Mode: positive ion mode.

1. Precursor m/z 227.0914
over 25% | 227.091 [C11H15O5+ (precursor)] / 183.065 / 167.070 [C9H11O3+ loss of C2H4O2]
5 to 25% | 165.055 / 79.055 [C6H7+] / 68.998 [C3HO2+]
up to 5% | 149.060 [C9H9O2+ loss of C2H6O3] / 139.075 [C8H11O2+ loss of C3H4O3] / 121.065 [C8H9O+] / 109.065 [C7H9O+] / 109.029 [C6H5O2+] / 107.049 [C7H7O+] / 95.050 [C6H7O+] / 91.055 [C7H7+]
Result: Level 3: C11H14O5 | [M+H]+ | Papyracillic acid A or isomer | C=C1C(C)C(C)(O)OC12OC(=O)C=C2OC. (Organooxygen compounds). Retention time: 2.0 min.

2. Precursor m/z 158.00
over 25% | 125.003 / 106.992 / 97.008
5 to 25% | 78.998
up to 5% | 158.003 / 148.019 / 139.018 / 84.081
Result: Unassigned. Retention time: 1.9 min.

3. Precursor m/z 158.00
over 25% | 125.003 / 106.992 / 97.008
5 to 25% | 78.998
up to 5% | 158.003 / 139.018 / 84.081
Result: Unassigned. Retention time: 1.8 min.

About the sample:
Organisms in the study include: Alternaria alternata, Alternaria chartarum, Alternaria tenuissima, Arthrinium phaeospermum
Acquired on: Q Exactive Plus
Preparation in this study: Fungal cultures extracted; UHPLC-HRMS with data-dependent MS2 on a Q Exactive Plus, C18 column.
Method: UHPLC-HRMS ddMS2 C18 Q Exactive Plus
Study: environmental fungi dataset 01
